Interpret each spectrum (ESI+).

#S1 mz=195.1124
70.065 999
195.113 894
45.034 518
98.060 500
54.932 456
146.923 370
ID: The ion is C10H15N2O2+. Retention 19.8 min. Energy setting: 50.
Annotated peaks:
195.113: precursor
98.060: C5H8NO+ loss of C5H7NO
70.065: C4H8N+ loss of C6H7NO2
45.034: C2H5O+ loss of C8H10N2O

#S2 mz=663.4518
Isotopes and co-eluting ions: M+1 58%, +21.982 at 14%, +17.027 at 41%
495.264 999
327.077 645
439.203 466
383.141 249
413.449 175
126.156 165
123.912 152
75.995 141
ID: Unknown. Retention 19.8 min. Energy setting: 50.

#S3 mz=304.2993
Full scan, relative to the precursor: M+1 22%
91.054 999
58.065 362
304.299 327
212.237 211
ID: [M]+ of C21H38N: Benzododecinium, CCCCCCCCCCCC[N+](C)(C)Cc1ccccc1, or an isomer much like it. Likely class: Benzene and substituted derivatives. Retention 19.8 min. Energy setting: 50.
Candidates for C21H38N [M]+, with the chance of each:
97% Benzododecinium, CCCCCCCCCCCC[N+](C)(C)Cc1ccccc1
3% something else
Annotated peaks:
304.299: precursor
212.237: C14H30N+ loss of C7H8
91.054: C7H7+
58.065: C3H8N+

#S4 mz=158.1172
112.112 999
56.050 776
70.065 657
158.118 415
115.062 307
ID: Likely formula C8H15NO2 ([M+H]+, ion C8H16NO2+). Likely class: Carboxylic acids and derivatives. Retention 19.8 min. Energy setting: 50.
Annotated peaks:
158.118: precursor
112.112: C7H14N+ loss of CH2O2
70.065: C4H8N+ loss of C4H8O2
56.050: C3H6N+ loss of C5H10O2

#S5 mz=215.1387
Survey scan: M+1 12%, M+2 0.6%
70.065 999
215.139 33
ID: Likely formula C10H18N2O3 ([M+H]+, ion C10H19N2O3+). Likely class: Carboxylic acids and derivatives. Retention 19.8 min. Energy setting: 50.
Candidates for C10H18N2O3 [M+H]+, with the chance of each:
26% H-Pro-Val-OH, CC(C)C(NC(=O)C1CCCN1)C(=O)O
74% something else
Annotated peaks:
215.139: precursor
70.065: C4H8N+ loss of C6H11NO3

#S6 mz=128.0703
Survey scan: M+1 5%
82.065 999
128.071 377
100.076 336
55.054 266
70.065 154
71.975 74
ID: The ion is C6H10NO2+. Retention 19.8 min. Energy setting: 50.
Candidates, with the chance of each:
31% O=C(O)C1=NCCCC1 as [M+H]+
7% Isoguvacine, O=C(O)C1=CCNCC1 as [M+H]+
4% O=C(O)C1CCC(O)CN1 as [M+H-H2O]+
4% 4-Methylene-proline, C=C1CNC(C(=O)O)C1 as [M+H]+
54% something else
Annotated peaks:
128.071: precursor
100.076: C5H10NO+ loss of CO
82.065: C5H8N+ loss of CH2O2
70.065: C4H8N+ loss of C2H2O2
55.054: C4H7+ loss of C2H3NO2

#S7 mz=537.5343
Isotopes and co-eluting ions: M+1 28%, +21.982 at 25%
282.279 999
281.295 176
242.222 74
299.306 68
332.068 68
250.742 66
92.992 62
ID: Likely formula C34H68N2O2 ([M+H]+, ion C34H69N2O2+). Likely class: Fatty Acyls. Retention 19.8 min. Energy setting: 50.
Candidates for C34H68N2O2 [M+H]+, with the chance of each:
55% N-[2-(hexadecanoylamino)ethyl]hexadecanamide, CCCCCCCCCCCCCCCC(=O)NCCNC(=O)CCCCCCCCCCCCCCC
4% 2-hexyl-N-[2-(2-hexyldecanoylamino)ethyl]decanamide, CCCCCCCCC(CCCCCC)C(=O)NCCNC(=O)C(CCCCCC)CCCCCCCC
41% something else
Annotated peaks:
299.306: C18H39N2O+
282.279: C18H36NO+
281.295: C18H37N2+

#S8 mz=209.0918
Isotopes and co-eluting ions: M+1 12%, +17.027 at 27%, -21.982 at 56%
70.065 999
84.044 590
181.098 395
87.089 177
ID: The ion is C10H13N2O3+. Likely class: Carboxylic acids and derivatives. Retention 19.8 min. Energy setting: 50.
Candidates, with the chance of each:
21% 1,7-diazatricyclo[7.3.0.03,7]dodecane-2,6,8-trione, O=C1C2CCC(=O)N2C(=O)C2CCCN12 as [M+H]+
10% Cyclo(Pro-Glu), O=C(O)CCC1NC(=O)C2CCCN2C1=O as [M+H-H2O]+
6% PyroGlu-Pro, O=C1CCC(C(=O)N2CCCC2C(=O)O)N1 as [M+H-H2O]+
63% something else
Annotated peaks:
181.098: C9H13N2O2+ loss of CO
84.044: C4H6NO+ loss of C6H7NO2
70.065: C4H8N+ loss of C6H5NO3

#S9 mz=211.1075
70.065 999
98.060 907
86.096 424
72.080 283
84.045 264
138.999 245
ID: The ion is C10H15N2O3+. Retention 19.8 min. Energy setting: 50.
Annotated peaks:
98.060: C5H8NO+ loss of C5H7NO2
86.096: C5H12N+ loss of C5H3NO3
84.045: C4H6NO+ loss of C6H9NO2
72.080: C4H10N+ loss of C6H5NO3
70.065: C4H8N+ loss of C6H7NO3

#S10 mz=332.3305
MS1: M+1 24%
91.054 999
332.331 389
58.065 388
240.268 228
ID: [M]+ of C23H42N: Benzyl-dimethyl-tetradecylammonium, CCCCCCCCCCCCCC[N+](C)(C)Cc1ccccc1, or an isomer much like it. Likely class: Benzene and substituted derivatives. Retention 19.8 min. Energy setting: 50.
Candidates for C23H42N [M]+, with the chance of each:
97% Benzyl-dimethyl-tetradecylammonium, CCCCCCCCCCCCCC[N+](C)(C)Cc1ccccc1
3% something else
Annotated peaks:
332.331: precursor
240.268: C16H34N+ loss of C7H8
91.054: C7H7+
58.065: C3H8N+

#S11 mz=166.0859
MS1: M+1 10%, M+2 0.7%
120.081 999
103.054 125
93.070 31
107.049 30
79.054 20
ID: C9H11NO2, seen as [M+H]+. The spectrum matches Phenylalanine, NC(Cc1ccccc1)C(=O)O (MSI level 2). Compound class: Organic acids and derivatives > Carboxylic acids and derivatives. Retention 19.8 min. Energy setting: 50.
Annotated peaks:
120.081: C8H10N+ loss of CH2O2
107.049: C7H7O+ loss of C2H5NO
103.054: C8H7+ loss of CH5NO2
93.070: C7H9+ loss of C2H3NO2
79.054: C6H7+ loss of C3H5NO2

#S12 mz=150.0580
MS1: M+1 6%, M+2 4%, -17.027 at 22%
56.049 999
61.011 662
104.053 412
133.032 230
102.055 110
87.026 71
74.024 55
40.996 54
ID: Neutral formula C5H11NO2S ([M+H]+); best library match Methionine, SMILES CSCCC(N)C(=O)O. Class: Organic acids and derivatives > Carboxylic acids and derivatives. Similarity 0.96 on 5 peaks. Retention 19.8 min. Energy setting: 50.
Annotated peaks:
133.032: C5H9O2S+ loss of NH3
104.053: C4H10NS+ loss of CH2O2
102.055: C4H8NO2+ loss of CH4S
61.011: C2H5S+ loss of C3H7NO2
56.049: C3H6N+ loss of C2H6O2S

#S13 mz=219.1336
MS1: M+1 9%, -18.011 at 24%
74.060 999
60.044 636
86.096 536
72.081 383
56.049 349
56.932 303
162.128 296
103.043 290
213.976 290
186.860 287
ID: Likely formula C9H18N2O4 ([M+H]+, ion C9H19N2O4+). Likely class: Carboxylic acids and derivatives. Retention 19.8 min. Energy setting: 50.
Annotated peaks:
86.096: C5H12N+ loss of C4H7NO4
74.060: C3H8NO+ loss of C6H11NO3
72.081: C4H10N+ loss of C5H9NO4
60.044: C2H6NO+ loss of C7H13NO3
56.049: C3H6N+ loss of C6H13NO4

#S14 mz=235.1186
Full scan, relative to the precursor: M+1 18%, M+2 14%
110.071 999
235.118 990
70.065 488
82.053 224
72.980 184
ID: [M+H]+ of C11H14N4O2: Cyclo(his-pro), O=C1C(Cc2cnc[nH]2)N=C(O)C2CCCN12. Likely class: Carboxylic acids and derivatives. Retention 19.8 min. Energy setting: 50.
Candidates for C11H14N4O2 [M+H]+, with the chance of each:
96% Cyclo(his-pro), O=C1C(Cc2cnc[nH]2)N=C(O)C2CCCN12
4% something else
Annotated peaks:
235.118: precursor
110.071: C5H8N3+ histidine immonium
70.065: C4H8N+ pyrrolinium (proline/pyrrolidine immonium)

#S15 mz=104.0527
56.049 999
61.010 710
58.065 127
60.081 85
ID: The ion is C4H10NS+. Possibly formed in the source. Retention 19.8 min. Energy setting: 50.
Annotated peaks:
61.010: C2H5S+ loss of C2H5N
60.081: C3H10N+ loss of CS
58.065: C3H8N+ loss of CH2S
56.049: C3H6N+ loss of CH4S

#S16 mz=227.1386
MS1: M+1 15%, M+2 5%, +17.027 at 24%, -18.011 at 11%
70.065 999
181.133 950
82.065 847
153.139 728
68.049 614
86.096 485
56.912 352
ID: Likely formula C11H18N2O3 ([M+H]+, ion C11H19N2O3+). Likely class: Carboxylic acids and derivatives. Retention 19.9 min. Energy setting: 50.
Annotated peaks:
181.133: C10H17N2O+ loss of CH2O2
153.139: C9H17N2+ loss of C2H2O3
86.096: C5H12N+ loss of C6H7NO3
82.065: C5H8N+ loss of C6H11NO3
70.065: C4H8N+ loss of C7H11NO3
68.049: C4H6N+ loss of C7H13NO3

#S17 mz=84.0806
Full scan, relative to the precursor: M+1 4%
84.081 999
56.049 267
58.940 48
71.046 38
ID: The ion is C5H10N+. Retention 19.9 min. Energy setting: 50.
Annotated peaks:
84.081: precursor
56.049: C3H6N+ loss of C2H4

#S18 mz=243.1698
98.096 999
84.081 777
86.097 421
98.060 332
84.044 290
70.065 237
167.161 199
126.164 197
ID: The ion is C12H23N2O3+. Retention 19.9 min. Energy setting: 50.
Annotated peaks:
98.096: C6H12N+ loss of C6H11NO3
98.060: C5H8NO+ loss of C7H15NO2
86.097: C5H12N+ loss of C7H11NO3
84.081: C5H10N+ loss of C7H13NO3
84.044: C4H6NO+ loss of C8H17NO2
70.065: C4H8N+ loss of C8H15NO3

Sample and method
Mass spectrometer: Thermo Orbitrap Exploris 240
Run type: pooled QC
Sample: material: Bacterial cells
Study: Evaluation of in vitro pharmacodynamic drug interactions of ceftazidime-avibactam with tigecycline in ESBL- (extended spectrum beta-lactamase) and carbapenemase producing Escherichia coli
